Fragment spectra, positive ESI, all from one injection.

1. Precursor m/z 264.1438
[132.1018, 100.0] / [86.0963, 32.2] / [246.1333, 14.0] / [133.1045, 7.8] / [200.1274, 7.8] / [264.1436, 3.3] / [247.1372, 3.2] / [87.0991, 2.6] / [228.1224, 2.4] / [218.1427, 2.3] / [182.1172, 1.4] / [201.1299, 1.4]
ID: Likely formula C11H21NO6 ([M+H]+, ion C11H22NO6+). (p = 0.98). It comes off at 36 s.
Structure candidates for C11H21NO6 [M+H]+, most likely first: CC(C)CC(NCC(=O)C(O)C(O)CO)C(=O)O, p=0.08 | CC(C)CC(NC1OC(CO)C(O)C1O)C(=O)O (in silico), p=0.03 | CC(C)CC(NC(=O)CC(O)C(O)CO)C(=O)O (in silico), p=0.03 | none of these, p=0.86
Assigned peaks: 86.0963 = C5H12N+ | 132.1018 = C6H14NO2+ | 200.1274 = C10H18NO3+ loss of CH2O2 + H2O | 246.1333 = C11H20NO5+ loss of H2O | 264.1436 = C11H22NO6+ (precursor)

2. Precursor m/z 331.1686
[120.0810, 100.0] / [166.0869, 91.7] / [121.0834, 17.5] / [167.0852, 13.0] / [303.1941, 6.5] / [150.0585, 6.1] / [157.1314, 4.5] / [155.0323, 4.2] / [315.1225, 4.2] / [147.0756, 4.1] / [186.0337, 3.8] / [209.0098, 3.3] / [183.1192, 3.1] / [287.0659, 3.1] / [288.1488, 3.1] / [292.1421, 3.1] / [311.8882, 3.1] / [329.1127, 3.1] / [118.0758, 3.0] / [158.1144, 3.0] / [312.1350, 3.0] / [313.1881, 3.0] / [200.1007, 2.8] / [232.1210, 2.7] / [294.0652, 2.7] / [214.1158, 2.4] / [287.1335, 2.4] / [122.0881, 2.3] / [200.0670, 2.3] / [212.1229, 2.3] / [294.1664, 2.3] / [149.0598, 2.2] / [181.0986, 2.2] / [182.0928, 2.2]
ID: Unassigned. It comes off at 79 s.

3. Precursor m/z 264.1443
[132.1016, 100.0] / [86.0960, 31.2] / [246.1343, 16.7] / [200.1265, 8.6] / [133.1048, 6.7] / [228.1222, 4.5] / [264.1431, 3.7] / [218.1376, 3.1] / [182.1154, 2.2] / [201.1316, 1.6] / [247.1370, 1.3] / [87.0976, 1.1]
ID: Likely formula C11H21NO6 ([M+H]+, ion C11H22NO6+). Class: Carboxylic acids and derivatives. (p = 0.98). It comes off at 35 s.
Structure candidates for C11H21NO6 [M+H]+, most likely first: CC(C)CC(NCC(=O)C(O)C(O)CO)C(=O)O, p=0.08 | CC(C)CC(NC1OC(CO)C(O)C1O)C(=O)O (in silico), p=0.03 | CC(C)CC(NC(=O)CC(O)C(O)CO)C(=O)O (in silico), p=0.03 | none of these, p=0.86
Assigned peaks: 86.0960 = C5H12N+ | 132.1016 = C6H14NO2+ | 228.1222 = C11H18NO4+ loss of 2 H2O | 264.1431 = C11H22NO6+ (precursor)

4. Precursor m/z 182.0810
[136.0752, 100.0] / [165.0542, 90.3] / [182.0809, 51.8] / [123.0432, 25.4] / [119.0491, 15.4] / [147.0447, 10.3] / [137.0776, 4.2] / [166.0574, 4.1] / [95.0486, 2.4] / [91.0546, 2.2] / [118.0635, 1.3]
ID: Tyrosine, C9H11NO3, [M+H]+, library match (level 2). SMILES NC(Cc1ccc(O)cc1)C(=O)O. It comes off at 37 s.
Assigned peaks: 119.0491 = C8H7O+ loss of CH5NO2 | 123.0432 = C7H7O2+ loss of C2H5NO | 136.0752 = C8H10NO+ loss of CH2O2 | 147.0447 = C9H7O2+ loss of H2O + NH3 | 165.0542 = C9H9O3+ loss of NH3 | 182.0809 = C9H12NO3+ (precursor)

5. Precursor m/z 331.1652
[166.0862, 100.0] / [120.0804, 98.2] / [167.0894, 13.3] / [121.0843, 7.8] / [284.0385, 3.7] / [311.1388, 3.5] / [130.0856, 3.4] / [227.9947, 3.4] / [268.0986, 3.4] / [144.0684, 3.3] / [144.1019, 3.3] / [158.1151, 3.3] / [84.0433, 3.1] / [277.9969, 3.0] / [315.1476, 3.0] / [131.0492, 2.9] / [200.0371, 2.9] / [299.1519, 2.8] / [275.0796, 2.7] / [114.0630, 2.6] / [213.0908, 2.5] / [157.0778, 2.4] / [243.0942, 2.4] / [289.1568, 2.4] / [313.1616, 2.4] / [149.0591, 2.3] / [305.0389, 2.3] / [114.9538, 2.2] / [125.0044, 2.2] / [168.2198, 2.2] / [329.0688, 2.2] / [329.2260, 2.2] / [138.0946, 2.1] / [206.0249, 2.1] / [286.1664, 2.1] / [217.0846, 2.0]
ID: Ion formula C18H23N2O4+; adduct and structure open. Class: Carboxylic acids and derivatives. (p = 1.00). It comes off at 68 s.
Assigned peaks: 120.0804 = C8H10N+ | 166.0862 = C9H12NO2+

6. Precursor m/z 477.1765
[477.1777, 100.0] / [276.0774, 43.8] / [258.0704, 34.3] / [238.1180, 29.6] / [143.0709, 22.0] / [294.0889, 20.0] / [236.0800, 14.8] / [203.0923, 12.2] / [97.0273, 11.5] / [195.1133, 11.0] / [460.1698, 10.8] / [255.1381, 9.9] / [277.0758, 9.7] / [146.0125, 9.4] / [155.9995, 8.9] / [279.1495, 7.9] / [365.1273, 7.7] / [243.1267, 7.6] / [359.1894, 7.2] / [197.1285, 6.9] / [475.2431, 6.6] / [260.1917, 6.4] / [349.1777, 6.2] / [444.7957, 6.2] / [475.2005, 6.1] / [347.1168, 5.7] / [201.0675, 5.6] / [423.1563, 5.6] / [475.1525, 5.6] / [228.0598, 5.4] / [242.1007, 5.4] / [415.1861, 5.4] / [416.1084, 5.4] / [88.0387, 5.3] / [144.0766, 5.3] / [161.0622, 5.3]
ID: No annotation. It comes off at 127 s.

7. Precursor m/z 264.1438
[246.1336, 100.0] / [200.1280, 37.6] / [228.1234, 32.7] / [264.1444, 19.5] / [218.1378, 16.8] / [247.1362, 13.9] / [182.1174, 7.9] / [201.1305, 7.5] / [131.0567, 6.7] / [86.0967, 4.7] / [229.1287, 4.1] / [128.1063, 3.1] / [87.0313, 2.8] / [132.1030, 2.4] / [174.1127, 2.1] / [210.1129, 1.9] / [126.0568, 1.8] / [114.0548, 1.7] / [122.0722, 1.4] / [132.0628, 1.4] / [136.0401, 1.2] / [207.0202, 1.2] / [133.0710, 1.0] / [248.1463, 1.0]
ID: Level 3: related to the [M+H]+ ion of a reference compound, CC(C)CC(NC(C=O)C(O)C(O)C(O)CO)C(=O)O, with -CH2O (-30.0106 Da). Ion C11H22NO6+, neutral C11H21NO6. The link is tentative. It comes off at 50 s.
Assigned peaks: 86.0967 = C5H12N+ | 114.0548 = C5H8NO2+ | 128.1063 = C7H14NO+ | 174.1127 = C8H16NO3+ loss of C3H6O3 | 182.1174 = C10H16NO2+ loss of CH6O4 | 200.1280 = C10H18NO3+ loss of CH2O2 + H2O | 210.1129 = C11H16NO3+ loss of 3 H2O | 218.1378 = C10H20NO4+ loss of CH2O2 | 228.1234 = C11H18NO4+ loss of 2 H2O | 246.1336 = C11H20NO5+ loss of H2O | 264.1444 = C11H22NO6+ (precursor)

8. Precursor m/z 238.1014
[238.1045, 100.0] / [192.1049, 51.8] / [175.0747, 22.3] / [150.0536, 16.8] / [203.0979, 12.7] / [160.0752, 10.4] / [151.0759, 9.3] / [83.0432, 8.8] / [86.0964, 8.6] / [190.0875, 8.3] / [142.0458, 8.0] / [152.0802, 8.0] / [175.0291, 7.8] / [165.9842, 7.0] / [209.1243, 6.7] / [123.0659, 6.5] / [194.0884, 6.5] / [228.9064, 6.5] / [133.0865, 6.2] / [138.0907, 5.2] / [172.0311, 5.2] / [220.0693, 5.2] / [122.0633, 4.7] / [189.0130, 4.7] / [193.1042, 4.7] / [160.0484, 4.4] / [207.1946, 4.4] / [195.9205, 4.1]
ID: Not annotated. It comes off at 55 s.

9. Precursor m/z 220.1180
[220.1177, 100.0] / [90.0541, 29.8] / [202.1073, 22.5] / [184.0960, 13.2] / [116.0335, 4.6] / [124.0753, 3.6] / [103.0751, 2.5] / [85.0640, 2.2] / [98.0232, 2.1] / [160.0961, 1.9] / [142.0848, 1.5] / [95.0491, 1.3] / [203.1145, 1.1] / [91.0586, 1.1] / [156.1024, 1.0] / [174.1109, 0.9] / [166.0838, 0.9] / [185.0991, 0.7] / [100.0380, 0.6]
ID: Level 2: pantothenic acid | C9H17NO5 | [M+H]+ | CC(C)(CO)C(O)C(=O)NCCC(=O)O. It comes off at 128 s.
Assigned peaks: 85.0640 = C5H9O+ | 90.0541 = C3H8NO2+ | 95.0491 = C6H7O+ | 98.0232 = C4H4NO2+ | 103.0751 = C5H11O2+ | 116.0335 = C4H6NO3+ | 124.0753 = C7H10NO+ loss of C2H8O4 | 156.1024 = C8H14NO2+ loss of CH2O2 + H2O | 160.0961 = C7H14NO3+ loss of C2H4O2 | 184.0960 = C9H14NO3+ loss of 2 H2O | 202.1073 = C9H16NO4+ loss of H2O | 220.1177 = C9H18NO5+ (precursor)

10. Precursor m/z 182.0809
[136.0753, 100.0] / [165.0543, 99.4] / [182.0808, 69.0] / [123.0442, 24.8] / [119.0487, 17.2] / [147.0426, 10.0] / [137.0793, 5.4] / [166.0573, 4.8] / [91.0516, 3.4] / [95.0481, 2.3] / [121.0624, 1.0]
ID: Neutral formula C9H11NO3 ([M+H]+); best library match Tyrosine, SMILES NC(Cc1ccc(O)cc1)C(=O)O. It comes off at 36 s.
Assigned peaks: 119.0487 = C8H7O+ loss of CH5NO2 | 123.0442 = C7H7O2+ loss of C2H5NO | 136.0753 = C8H10NO+ loss of CH2O2 | 165.0543 = C9H9O3+ loss of NH3 | 182.0808 = C9H12NO3+ (precursor)

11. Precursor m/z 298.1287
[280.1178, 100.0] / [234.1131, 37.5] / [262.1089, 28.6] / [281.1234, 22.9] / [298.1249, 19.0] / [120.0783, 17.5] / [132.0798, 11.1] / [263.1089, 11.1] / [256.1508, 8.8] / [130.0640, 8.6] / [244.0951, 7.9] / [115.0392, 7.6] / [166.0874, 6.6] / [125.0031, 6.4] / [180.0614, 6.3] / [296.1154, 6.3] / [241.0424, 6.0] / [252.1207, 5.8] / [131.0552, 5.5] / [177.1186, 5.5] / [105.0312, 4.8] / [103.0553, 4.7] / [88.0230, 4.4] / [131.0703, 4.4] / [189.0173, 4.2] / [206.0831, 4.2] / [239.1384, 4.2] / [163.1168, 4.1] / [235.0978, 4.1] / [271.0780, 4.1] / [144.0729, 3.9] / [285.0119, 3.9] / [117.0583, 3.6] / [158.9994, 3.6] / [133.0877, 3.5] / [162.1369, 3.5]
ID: Ion formula C14H20NO6+; adduct and structure open. (p = 0.93). It comes off at 95 s.
Structure candidates for C14H19NO6 [M+H]+, most likely first: CC1=C(C(=O)O)C(CCCCC(=O)O)C(C(=O)O)=C(C)N1, p=0.10 | none of these, p=0.90
Assigned peaks: 115.0392 = C5H7O3+ | 130.0640 = C9H8N+ | 131.0703 = C6H11O3+ | 132.0798 = C9H10N+ | 280.1178 = C14H18NO5+ loss of H2O | 298.1249 = C14H20NO6+ (precursor)

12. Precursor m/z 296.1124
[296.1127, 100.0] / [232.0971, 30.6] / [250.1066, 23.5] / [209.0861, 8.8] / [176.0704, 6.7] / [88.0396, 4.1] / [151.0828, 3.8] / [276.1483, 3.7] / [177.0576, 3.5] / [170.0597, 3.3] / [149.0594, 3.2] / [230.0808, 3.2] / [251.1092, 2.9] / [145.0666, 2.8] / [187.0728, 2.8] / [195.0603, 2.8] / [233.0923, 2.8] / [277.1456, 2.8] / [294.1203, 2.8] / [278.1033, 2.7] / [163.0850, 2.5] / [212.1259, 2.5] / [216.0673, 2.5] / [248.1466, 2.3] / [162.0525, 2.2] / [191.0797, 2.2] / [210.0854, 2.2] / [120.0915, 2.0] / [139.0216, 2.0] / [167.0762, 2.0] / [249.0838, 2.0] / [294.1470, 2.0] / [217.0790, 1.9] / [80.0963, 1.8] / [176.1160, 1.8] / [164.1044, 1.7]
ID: Ion formula C14H18NO6+; adduct and structure open. (p = 0.96). It comes off at 57 s.
Structure candidates for C14H17NO6 [M+H]+, most likely first: 2-[[(1R)-1-carboxy-2-phenylethyl]amino]pentanedioic acid, O=C(O)CCC(NC(Cc1ccccc1)C(=O)O)C(=O)O, p=0.14 | O=C(O)CCC(C(=O)O)N1C(=O)C2C3CCC(C3)C2C1=O, p=0.03 | none of these, p=0.83
Assigned peaks: 88.0396 = C3H6NO2+ | 149.0594 = C9H9O2+ | 170.0597 = C11H8NO+ | 176.0704 = C10H10NO2+ | 177.0576 = C13H7N+• | 230.0808 = C13H12NO3+ loss of CH6O3 | 232.0971 = C13H14NO3+ loss of CH2O2 + H2O | 250.1066 = C13H16NO4+ loss of CH2O2 | 296.1127 = C14H18NO6+ (precursor)

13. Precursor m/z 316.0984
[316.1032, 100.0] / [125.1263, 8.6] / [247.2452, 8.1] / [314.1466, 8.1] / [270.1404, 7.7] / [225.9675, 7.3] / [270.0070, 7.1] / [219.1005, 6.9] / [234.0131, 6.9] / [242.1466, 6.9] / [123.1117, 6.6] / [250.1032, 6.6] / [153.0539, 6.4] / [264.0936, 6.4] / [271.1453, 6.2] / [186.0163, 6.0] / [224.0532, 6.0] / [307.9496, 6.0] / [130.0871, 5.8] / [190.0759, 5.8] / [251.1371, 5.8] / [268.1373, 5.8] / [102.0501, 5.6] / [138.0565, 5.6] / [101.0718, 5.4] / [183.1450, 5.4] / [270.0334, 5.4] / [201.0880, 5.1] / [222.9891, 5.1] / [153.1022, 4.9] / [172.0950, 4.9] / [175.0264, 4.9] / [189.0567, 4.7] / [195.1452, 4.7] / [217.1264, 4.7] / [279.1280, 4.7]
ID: Not annotated. It comes off at 50 s.

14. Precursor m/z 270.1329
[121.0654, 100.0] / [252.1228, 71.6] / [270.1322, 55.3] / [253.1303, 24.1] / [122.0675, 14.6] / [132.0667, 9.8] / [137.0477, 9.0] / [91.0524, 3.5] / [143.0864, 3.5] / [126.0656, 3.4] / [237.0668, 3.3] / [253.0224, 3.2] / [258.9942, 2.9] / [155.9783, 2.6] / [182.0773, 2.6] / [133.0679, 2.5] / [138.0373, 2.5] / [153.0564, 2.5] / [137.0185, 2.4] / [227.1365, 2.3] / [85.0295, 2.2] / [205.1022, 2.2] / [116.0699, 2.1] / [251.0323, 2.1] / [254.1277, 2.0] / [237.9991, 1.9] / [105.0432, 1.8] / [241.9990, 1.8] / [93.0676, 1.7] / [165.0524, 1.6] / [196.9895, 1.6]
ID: Unknown. It comes off at 63 s.

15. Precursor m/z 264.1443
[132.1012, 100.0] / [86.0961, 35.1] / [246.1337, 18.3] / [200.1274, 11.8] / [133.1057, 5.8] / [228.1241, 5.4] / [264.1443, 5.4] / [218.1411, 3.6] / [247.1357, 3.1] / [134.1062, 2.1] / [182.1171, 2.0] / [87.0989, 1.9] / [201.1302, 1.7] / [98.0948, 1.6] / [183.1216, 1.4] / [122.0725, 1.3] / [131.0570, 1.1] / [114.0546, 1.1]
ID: Likely formula C11H21NO6 ([M+H]+, ion C11H22NO6+). Class: Carboxylic acids and derivatives. (p = 0.98). It comes off at 37 s.
Structure candidates for C11H21NO6 [M+H]+, most likely first: CC(C)CC(NCC(=O)C(O)C(O)CO)C(=O)O, p=0.08 | CC(C)CC(NC1OC(CO)C(O)C1O)C(=O)O (in silico), p=0.03 | CC(C)CC(NC(=O)CC(O)C(O)CO)C(=O)O (in silico), p=0.03 | none of these, p=0.86
Assigned peaks: 86.0961 = C5H12N+ | 132.1012 = C6H14NO2+ | 200.1274 = C10H18NO3+ loss of CH2O2 + H2O | 246.1337 = C11H20NO5+ loss of H2O | 264.1443 = C11H22NO6+ (precursor)

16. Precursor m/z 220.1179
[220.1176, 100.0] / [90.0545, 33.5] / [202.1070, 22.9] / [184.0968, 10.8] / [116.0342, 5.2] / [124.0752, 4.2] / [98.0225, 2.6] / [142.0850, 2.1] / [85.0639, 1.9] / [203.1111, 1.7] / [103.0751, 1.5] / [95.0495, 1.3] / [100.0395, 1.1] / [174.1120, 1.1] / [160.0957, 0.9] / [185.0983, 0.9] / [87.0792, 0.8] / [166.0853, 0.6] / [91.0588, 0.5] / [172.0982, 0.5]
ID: Neutral formula C9H17NO5 ([M+H]+); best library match pantothenic acid, SMILES OCC(C)(C)C(O)C(=O)NCCC(=O)O. It comes off at 129 s.
Assigned peaks: 85.0639 = C5H9O+ | 87.0792 = C5H11O+ | 90.0545 = C3H8NO2+ | 95.0495 = C6H7O+ | 98.0225 = C4H4NO2+ | 100.0395 = C4H6NO2+ | 103.0751 = C5H11O2+ | 116.0342 = C4H6NO3+ | 124.0752 = C7H10NO+ loss of C2H8O4 | 142.0850 = C7H12NO2+ loss of C2H6O3 | 160.0957 = C7H14NO3+ loss of C2H4O2 | 166.0853 = C9H12NO2+ loss of 3 H2O | 174.1120 = C8H16NO3+ loss of CH2O2 | 184.0968 = C9H14NO3+ loss of 2 H2O | 202.1070 = C9H16NO4+ loss of H2O | 220.1176 = C9H18NO5+ (precursor)

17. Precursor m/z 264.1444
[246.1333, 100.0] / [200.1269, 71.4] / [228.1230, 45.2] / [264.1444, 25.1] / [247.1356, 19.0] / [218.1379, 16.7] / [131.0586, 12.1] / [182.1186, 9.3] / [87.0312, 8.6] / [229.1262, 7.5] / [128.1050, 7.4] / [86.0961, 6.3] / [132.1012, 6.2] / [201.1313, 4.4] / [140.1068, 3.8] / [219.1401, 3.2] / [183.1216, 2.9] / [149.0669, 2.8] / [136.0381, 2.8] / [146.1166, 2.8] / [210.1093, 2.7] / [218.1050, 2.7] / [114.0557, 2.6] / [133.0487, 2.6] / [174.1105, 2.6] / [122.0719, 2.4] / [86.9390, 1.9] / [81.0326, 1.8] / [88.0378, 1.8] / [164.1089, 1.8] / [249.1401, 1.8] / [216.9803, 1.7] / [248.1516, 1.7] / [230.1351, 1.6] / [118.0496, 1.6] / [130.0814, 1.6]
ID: Level 3: related to the [M+H]+ ion of a known compound, CC(C)CC(NC(C=O)C(O)C(O)C(O)CO)C(=O)O, with -CH2O (-30.0106 Da). That gives C11H21NO6 ([M+H]+). Treat the relationship as a lead only. It comes off at 44 s.
Assigned peaks: 86.0961 = C5H12N+ | 118.0496 = C4H8NO3+ | 132.1012 = C6H14NO2+ | 140.1068 = C8H14NO+ | 146.1166 = C7H16NO2+ | 200.1269 = C10H18NO3+ loss of CH2O2 + H2O | 218.1379 = C10H20NO4+ loss of CH2O2 | 228.1230 = C11H18NO4+ loss of 2 H2O | 246.1333 = C11H20NO5+ loss of H2O | 264.1444 = C11H22NO6+ (precursor)

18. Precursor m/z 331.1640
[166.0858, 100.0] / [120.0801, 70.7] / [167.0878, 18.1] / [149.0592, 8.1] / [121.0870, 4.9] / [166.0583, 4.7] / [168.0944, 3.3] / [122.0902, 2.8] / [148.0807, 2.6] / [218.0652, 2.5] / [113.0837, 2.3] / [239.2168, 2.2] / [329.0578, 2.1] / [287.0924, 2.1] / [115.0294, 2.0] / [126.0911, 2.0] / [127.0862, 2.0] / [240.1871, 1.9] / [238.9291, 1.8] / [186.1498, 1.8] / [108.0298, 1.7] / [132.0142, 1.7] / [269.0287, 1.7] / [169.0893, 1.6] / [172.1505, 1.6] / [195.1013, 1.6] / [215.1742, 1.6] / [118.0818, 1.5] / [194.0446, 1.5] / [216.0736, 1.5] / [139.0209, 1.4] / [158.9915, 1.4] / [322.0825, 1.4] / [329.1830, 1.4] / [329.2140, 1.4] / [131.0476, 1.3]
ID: Ion formula C18H23N2O4+; adduct and structure open. Class: Carboxylic acids and derivatives. (p = 1.00). It comes off at 74 s.
Assigned peaks: 120.0801 = C8H10N+ | 149.0592 = C9H9O2+ | 166.0858 = C9H12NO2+

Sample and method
Species: Homo sapiens
Instrument: maXis impact HD
Extract: 90% ethanol-water
Method: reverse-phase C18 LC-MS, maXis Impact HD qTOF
Material: stool (fecal swab)
Data set: American Gut Phase 1 - Metabolomics
